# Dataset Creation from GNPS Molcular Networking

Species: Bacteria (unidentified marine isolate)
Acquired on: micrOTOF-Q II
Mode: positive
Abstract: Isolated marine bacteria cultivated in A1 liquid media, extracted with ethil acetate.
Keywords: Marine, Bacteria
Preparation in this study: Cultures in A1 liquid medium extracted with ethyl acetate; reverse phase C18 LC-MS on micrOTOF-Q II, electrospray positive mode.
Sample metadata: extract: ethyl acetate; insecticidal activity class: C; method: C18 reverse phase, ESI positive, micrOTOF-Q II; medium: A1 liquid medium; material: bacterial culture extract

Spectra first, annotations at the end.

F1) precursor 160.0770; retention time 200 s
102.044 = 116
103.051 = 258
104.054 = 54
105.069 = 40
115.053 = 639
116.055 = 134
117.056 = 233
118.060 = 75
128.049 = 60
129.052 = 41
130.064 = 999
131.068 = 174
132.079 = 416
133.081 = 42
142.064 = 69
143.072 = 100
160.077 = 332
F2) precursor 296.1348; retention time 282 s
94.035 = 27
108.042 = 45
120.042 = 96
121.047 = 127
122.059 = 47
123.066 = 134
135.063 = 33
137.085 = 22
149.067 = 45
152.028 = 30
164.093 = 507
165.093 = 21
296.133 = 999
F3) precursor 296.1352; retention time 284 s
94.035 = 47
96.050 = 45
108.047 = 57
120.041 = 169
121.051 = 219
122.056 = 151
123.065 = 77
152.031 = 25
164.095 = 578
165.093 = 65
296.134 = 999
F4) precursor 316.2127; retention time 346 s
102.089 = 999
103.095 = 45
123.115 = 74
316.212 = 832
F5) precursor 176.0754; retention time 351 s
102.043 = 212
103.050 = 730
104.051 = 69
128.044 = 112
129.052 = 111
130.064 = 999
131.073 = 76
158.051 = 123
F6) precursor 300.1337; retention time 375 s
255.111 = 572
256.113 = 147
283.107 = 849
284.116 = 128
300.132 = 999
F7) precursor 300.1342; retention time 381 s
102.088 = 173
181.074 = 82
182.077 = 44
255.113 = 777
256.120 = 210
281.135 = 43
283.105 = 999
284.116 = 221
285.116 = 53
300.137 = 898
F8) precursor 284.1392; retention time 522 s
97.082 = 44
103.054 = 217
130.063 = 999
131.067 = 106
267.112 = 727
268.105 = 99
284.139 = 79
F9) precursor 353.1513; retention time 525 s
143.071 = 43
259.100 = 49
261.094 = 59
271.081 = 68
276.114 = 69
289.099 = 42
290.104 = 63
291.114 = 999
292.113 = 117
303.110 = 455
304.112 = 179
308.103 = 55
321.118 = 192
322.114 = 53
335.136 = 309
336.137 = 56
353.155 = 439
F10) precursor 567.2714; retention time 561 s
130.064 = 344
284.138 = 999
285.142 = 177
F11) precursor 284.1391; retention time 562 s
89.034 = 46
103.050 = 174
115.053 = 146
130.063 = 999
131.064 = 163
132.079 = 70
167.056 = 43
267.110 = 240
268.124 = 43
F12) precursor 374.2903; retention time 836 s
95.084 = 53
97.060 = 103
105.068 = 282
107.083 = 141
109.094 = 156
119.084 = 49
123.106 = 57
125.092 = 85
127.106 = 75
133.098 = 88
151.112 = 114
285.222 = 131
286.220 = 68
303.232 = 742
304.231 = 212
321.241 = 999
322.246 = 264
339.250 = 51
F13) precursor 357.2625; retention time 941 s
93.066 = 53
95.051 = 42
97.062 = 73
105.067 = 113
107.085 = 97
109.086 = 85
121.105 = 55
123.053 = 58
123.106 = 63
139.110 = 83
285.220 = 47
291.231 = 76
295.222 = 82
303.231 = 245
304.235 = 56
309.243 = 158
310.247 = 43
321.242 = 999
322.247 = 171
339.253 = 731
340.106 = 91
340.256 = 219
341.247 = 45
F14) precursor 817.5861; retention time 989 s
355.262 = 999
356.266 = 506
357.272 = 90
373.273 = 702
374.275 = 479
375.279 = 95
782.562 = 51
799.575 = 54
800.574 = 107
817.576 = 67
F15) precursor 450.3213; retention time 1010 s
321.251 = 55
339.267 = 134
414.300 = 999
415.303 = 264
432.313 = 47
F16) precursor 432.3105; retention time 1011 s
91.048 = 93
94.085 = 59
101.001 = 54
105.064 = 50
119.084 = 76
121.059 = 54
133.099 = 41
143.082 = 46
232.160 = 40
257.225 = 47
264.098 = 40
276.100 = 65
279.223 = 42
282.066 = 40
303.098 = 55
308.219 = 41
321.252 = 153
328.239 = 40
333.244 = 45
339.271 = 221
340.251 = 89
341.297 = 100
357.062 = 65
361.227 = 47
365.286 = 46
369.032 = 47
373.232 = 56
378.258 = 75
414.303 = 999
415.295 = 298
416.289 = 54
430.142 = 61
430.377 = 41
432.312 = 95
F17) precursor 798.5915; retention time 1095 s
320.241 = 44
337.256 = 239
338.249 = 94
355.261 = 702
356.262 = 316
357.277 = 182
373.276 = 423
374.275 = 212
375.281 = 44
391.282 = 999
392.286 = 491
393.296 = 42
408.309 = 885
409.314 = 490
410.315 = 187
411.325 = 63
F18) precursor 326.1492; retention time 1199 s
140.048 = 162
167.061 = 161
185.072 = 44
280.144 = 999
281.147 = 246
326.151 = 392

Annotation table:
F1 (160.0770): C10H10NO+; most likely C10H9NO as [M+H]+. No structure assigned.
Peaks: 160.077: C10H10NO+ precursor; 142.064: C10H8N+ loss of H2O; 132.079: C9H10N+ loss of CO; 130.064: C9H8N+ loss of CH2O; 128.049: C9H6N+ loss of CH4O; 115.053: C9H7+ loss of CH3NO; 105.069: C8H9+ loss of C2HNO
F2 (296.1348): Level 3: C12H17N5O4 | [M+H]+ | N6,N6-Dimethyladenosine or isomer | CN(C)c1ncnc2c1ncn2C1OC(CO)C(O)C1O. Class: Purine nucleosides.
Peaks: 296.133: C12H18N5O4+ precursor; 164.093: C7H10N5+; 135.063: C5H11O4+; 122.059: C7H8NO+
F3 (296.1352): Formula C12H17N5O4, ion [M+H]+. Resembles N6,N6-Dimethyladenosine (CN(C)c1ncnc2c1ncn2C1OC(CO)C(O)C1O) but not peak for peak; possibly an isomer. Class: Purine nucleosides.
F4 (316.2127): C16H30NO5+; most likely C16H29NO5 as [M+H]+. No structure assigned. Likely class: Fatty Acyls.
Peaks: 316.212: C16H30NO5+ precursor; 123.115: C9H15+; 102.089: C5H12NO+
Candidates for C16H29NO5 [M+H]+, with the chance of each: COC(=O)CCC(=O)OCCN1C(C)(C)CC(O)CC1(C)C: 0.11; CC1(C)CC(OC(=O)CCCC(=O)O)CC(C)(C)N1CCO (in silico): 0.03; COC(=O)CCC(=O)OC1CC(C)(C)N(CCO)C(C)(C)C1 (in silico): 0.03; none of these: 0.83
F5 (176.0754): Unassigned.
F6 (300.1337): C16H18N3O3+; most likely C16H17N3O3 as [M+H]+. No structure assigned.
Peaks: 300.132: C16H18N3O3+ precursor; 283.107: C16H15N2O3+ loss of NH3; 255.111: C15H15N2O2+ loss of CH3NO
F7 (300.1342): C16H18N3O3+; most likely C16H17N3O3 as [M+H]+. No structure assigned.
Peaks: 283.105: C16H15N2O3+ loss of NH3; 255.113: C15H15N2O2+ loss of CH3NO; 181.074: C12H9N2+
F8 (284.1392): The ion is C16H18N3O2+.
Peaks: 284.139: C16H18N3O2+ precursor; 268.105: C15H14N3O2+ loss of CH4; 267.112: C16H15N2O2+ loss of NH3; 130.063: C9H8N+; 103.054: C8H7+
F9 (353.1513): C20H21N2O4+; most likely C20H20N2O4 as [M+H]+. No structure assigned.
Peaks: 335.136: C20H19N2O3+ loss of H2O; 321.118: C19H17N2O3+ loss of CH4O; 303.110: C19H15N2O2+ loss of CH6O2; 291.114: C18H15N2O2+ loss of C2H6O2; 289.099: C18H13N2O2+ loss of C2H8O2; 143.071: C7H11O3+
F10 (567.2714): The ion is C32H35N6O4+. Likely class: Carboxylic acids and derivatives.
Peaks: 284.138: C16H18N3O2+; 130.064: C9H8N+
F11 (284.1391): Level 3: C16H17N3O2 | [M+H]+ | cyclo(L-Trp-L-Pro) or isomer | O=C1NC(Cc2c[nH]c3ccccc23)C(=O)N2CCCC12. Compound class: Carboxylic acids and derivatives.
Peaks: 132.079: C9H10N+; 130.063: C9H8N+; 103.050: C3H7N2O2+
F12 (374.2903): C20H40NO5+; most likely C20H36O5 as [M+NH4]+. No structure assigned.
Peaks: 339.250: C20H35O4+ loss of H2O + NH3; 321.241: C20H33O3+ loss of 2 H2O + NH3; 303.232: C20H31O2+ loss of H9NO3; 285.222: C20H29O+ loss of H11NO4; 151.112: C10H15O+; 119.084: C9H11+; 107.083: C8H11+; 105.068: C8H9+; 95.084: C7H11+
Candidates for C20H36O5 [M+NH4]+, with the chance of each: 13,14-dihydro Prostaglandin E1, CCCCCC(O)CCC1C(O)CC(=O)C1CCCCCCC(=O)O: 0.30; none of these: 0.70
F13 (357.2625): C20H37O5+; most likely C20H36O5 as [M+H]+. No structure assigned.
Peaks: 339.253: C20H35O4+ loss of H2O; 321.242: C20H33O3+ loss of 2 H2O; 309.243: C19H33O3+ loss of CH4O2; 303.231: C20H31O2+ loss of 3 H2O; 295.222: C18H31O3+ loss of C2H6O2; 291.231: C19H31O2+ loss of CH6O3; 285.220: C20H29O+ loss of H8O4; 139.110: C9H15O+; 107.085: C8H11+
F14 (817.5861): The ion is C48H81O10+.
Peaks: 817.576: C48H81O10+ precursor; 799.575: C48H79O9+ loss of H2O; 373.273: C24H37O3+; 355.262: C24H35O2+
F15 (450.3213): Glycoursodeoxycholic acid, CC(CCC(=O)NCC(=O)O)C1CCC2C3C(O)CC4CC(O)CCC4(C)C3CCC12C or a close isomer (C26H43NO5, [M+H]+). Likely class: Steroids and steroid derivatives.
Peaks: 432.313: C26H42NO4+ loss of H2O; 414.300: C26H40NO3+ loss of 2 H2O; 339.267: C24H35O+
F16 (432.3105): The ion is C26H42NO4+.
Peaks: 432.312: C26H42NO4+ precursor; 414.303: C26H40NO3+ loss of H2O; 378.258: C22H36NO4+ loss of C4H6; 373.232: C23H33O4+ loss of C3H9N; 321.252: C24H33+; 308.219: C18H30NO3+; 257.225: C19H29+; 133.099: C10H13+; 119.084: C9H11+
F17 (798.5915): The ion is C48H80NO8+. This ion alone may not settle the call.
Peaks: 411.325: C28H43O2+; 409.314: C21H45O7+; 408.309: C24H42NO4+; 393.296: C24H41O4+; 391.282: C24H39O4+; 357.277: C24H37O2+; 355.261: C24H35O2+; 337.256: C17H37O6+; 320.241: C16H34NO5+
F18 (326.1492): C18H20N3O3+; most likely C18H19N3O3 as [M+H]+. No structure assigned.
Peaks: 326.151: C18H20N3O3+ precursor; 280.144: C17H18N3O+ loss of CH2O2; 185.072: C11H9N2O+; 167.061: C11H7N2+; 140.048: C10H6N+
Candidates for C18H19N3O3 [M+H]+, with the chance of each: CC(C)CC(NC(=O)c1cc2c(cn1)[nH]c1ccccc12)C(=O)O: 0.09; CCC(C)C(NC(=O)c1cc2c(cn1)[nH]c1ccccc12)C(=O)O: 0.05; none of these: 0.86
